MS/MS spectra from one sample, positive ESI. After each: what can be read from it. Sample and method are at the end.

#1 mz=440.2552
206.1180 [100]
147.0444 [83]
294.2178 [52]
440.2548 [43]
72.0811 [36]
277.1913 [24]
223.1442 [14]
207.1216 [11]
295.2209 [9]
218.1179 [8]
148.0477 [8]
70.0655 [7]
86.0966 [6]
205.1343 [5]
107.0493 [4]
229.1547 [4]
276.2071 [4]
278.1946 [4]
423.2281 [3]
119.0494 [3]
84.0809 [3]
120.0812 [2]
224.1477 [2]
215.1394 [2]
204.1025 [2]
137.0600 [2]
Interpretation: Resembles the [M+H]+ spectrum of Dicoumaroyl Spermidine (O=C(C=Cc1ccc(O)cc1)NCCCCNCCCNC(=O)C=Cc1ccc(O)cc1, m/z 438.2387); the precursor differs by +H2. Formula C25H33N3O4, [M+H]+. Probably two more hydrogens (a reduced form); the site is not known. Treat the relationship as a lead only. RT 2.7 min.
Peaks: 72.0811 C4H10N+ | 119.0494 C8H7O+ | 147.0444 C9H7O2+ | 204.1025 C12H14NO2+ | 205.1343 C12H17N2O+ | 206.1180 C12H16NO2+ | 223.1442 C12H19N2O2+ | 276.2071 C16H26N3O+ | 277.1913 C16H25N2O2+ | 294.2178 C16H28N3O2+ | 423.2281 C25H31N2O4+ loss of NH3 | 440.2548 C25H34N3O4+ precursor

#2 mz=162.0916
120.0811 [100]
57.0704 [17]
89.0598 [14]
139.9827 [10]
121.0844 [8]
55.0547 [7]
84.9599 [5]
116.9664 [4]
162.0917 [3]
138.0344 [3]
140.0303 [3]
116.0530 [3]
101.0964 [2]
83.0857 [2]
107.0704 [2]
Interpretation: The ion is C10H12NO+. May be an in-source fragment. RT 2.7 min.
Peaks: 55.0547 C4H7+ | 57.0704 C4H9+ | 120.0811 C8H10N+ loss of C2H2O | 162.0917 C10H12NO+ precursor

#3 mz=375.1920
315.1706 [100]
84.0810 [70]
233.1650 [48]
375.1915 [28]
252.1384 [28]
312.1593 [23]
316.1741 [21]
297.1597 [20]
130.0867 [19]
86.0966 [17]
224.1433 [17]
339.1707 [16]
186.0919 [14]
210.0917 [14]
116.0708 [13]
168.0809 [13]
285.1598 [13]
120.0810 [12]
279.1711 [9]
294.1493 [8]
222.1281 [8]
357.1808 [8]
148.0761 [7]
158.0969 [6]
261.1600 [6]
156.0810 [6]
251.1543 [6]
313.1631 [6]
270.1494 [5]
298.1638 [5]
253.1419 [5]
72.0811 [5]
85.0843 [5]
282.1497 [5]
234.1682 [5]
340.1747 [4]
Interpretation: Ion C20H27N2O5+, likely [M+H]+ of C20H26N2O5; structure open. RT 2.6 min.
Peaks: 72.0811 C4H10N+ | 84.0810 C5H10N+ | 86.0966 C5H12N+ | 116.0708 C5H10NO2+ | 120.0810 C8H10N+ | 130.0867 C6H12NO2+ | 148.0761 C9H10NO+ | 156.0810 C11H10N+ | 158.0969 C11H12N+ | 168.0809 C12H10N+ | 186.0919 C12H12NO+ | 210.0917 C14H12NO+ | 222.1281 C16H16N+ | 224.1433 C16H18N+ | 233.1650 C14H21N2O+ | 251.1543 C17H19N2+ | 252.1384 C17H18NO+ | 261.1600 C15H21N2O2+ | 270.1494 C17H20NO2+ | 279.1711 C15H23N2O3+ loss of C5H4O2 | 282.1497 C18H20NO2+ loss of C2H7NO3 | 285.1598 C17H21N2O2+ loss of C3H6O3 | 294.1493 C19H20NO2+ loss of CH7NO3 | 297.1597 C18H21N2O2+ loss of C2H6O3 | 312.1593 C19H22NO3+ loss of CH5NO2 | 315.1706 C18H23N2O3+ loss of C2H4O2 | 339.1707 C20H23N2O3+ loss of 2 H2O | 357.1808 C20H25N2O4+ loss of H2O | 375.1915 C20H27N2O5+ precursor

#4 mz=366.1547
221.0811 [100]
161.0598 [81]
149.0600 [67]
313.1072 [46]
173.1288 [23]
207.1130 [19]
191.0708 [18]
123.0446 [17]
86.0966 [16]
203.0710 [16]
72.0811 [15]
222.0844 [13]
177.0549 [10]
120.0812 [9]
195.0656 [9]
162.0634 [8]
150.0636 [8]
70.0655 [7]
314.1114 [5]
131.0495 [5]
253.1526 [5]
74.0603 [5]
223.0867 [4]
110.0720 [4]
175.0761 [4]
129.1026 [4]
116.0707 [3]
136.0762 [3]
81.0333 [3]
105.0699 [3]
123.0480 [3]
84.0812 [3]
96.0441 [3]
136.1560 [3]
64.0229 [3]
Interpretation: Ion C18H24NO7+, likely [M+NH4]+ of C18H20O7; structure open. RT 2.7 min.
Peaks: 123.0446 C7H7O2+ | 131.0495 C9H7O+ | 149.0600 C9H9O2+ | 161.0598 C10H9O2+ | 177.0549 C10H9O3+ | 191.0708 C11H11O3+ | 195.0656 C10H11O4+ | 203.0710 C12H11O3+ | 221.0811 C12H13O4+ | 313.1072 C18H17O5+ loss of 2 H2O + NH3

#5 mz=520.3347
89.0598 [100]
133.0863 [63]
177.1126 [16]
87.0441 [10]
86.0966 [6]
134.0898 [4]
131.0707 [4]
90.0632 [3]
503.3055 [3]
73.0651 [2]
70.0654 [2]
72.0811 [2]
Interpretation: The ion is C22H50NO12+. Class: Organooxygen compounds. RT 2.7 min.
Peaks: 87.0441 C4H7O2+ | 89.0598 C4H9O2+ | 133.0863 C6H13O3+ | 177.1126 C8H17O4+

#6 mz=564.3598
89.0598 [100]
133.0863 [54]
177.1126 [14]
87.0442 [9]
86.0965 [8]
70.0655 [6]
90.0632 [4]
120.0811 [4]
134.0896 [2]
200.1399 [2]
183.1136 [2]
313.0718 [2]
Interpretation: The ion is C24H54NO13+. Class: Organooxygen compounds. RT 2.7 min.
Peaks: 87.0442 C4H7O2+ | 89.0598 C4H9O2+ | 133.0863 C6H13O3+ | 177.1126 C8H17O4+

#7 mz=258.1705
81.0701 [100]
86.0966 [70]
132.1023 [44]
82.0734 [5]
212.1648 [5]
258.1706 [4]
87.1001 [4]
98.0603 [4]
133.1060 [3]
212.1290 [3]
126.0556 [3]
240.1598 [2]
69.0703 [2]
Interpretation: Ion C13H24NO4+, likely [M+H]+ of C13H23NO4; structure open. Class: Carboxylic acids and derivatives. RT 2.7 min.
Structure candidates for C13H23NO4 [M+H]+, most likely first: 7% CCC(C)C(NC(=O)C1CCC(O)CC1)C(=O)O (in silico) | 3% CC(C)CC(NC(=O)C1CCC(O)CC1)C(=O)O (in silico) | 90% other
Peaks: 81.0701 C6H9+ | 86.0966 C5H12N+ | 132.1023 C6H14NO2+ | 212.1648 C12H22NO2+ loss of CH2O2 | 258.1706 C13H24NO4+ precursor

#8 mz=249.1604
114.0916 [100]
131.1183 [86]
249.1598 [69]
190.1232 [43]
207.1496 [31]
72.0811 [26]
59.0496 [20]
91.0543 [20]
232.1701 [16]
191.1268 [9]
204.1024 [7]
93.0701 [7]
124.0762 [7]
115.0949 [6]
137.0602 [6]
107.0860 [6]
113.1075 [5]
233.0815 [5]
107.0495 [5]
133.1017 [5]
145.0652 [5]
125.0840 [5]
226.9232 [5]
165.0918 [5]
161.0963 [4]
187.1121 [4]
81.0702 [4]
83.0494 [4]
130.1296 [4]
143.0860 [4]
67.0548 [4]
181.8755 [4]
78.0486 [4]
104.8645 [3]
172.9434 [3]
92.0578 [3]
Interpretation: The ion is C14H21N2O2+. Class: Benzene and substituted derivatives. RT 2.7 min.
Peaks: 59.0496 C3H7O+ | 72.0811 C4H10N+ | 81.0702 C6H9+ | 91.0543 C7H7+ | 93.0701 C7H9+ | 107.0495 C7H7O+ | 107.0860 C8H11+ | 113.1075 C6H13N2+ | 114.0916 C6H12NO+ | 124.0762 C7H10NO+ | 131.1183 C6H15N2O+ | 133.1017 C10H13+ | 137.0602 C8H9O2+ | 145.0652 C10H9O+ | 161.0963 C11H13O+ loss of C3H8N2O | 165.0918 C10H13O2+ loss of C4H8N2 | 187.1121 C13H15O+ loss of CH6N2O | 190.1232 C12H16NO+ loss of C2H5NO | 204.1024 C12H14NO2+ loss of C2H7N | 207.1496 C12H19N2O+ loss of C2H2O | 249.1598 C14H21N2O2+ precursor

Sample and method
Organism or sample type: Homo sapiens
Mass spectrometer: Q Exactive
Preparation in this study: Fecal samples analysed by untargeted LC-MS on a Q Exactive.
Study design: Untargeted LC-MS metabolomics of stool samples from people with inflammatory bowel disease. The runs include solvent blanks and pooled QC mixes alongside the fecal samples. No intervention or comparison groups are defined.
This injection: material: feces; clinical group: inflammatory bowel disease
Dataset: IBD Stool Samples Metabolomics
Tags: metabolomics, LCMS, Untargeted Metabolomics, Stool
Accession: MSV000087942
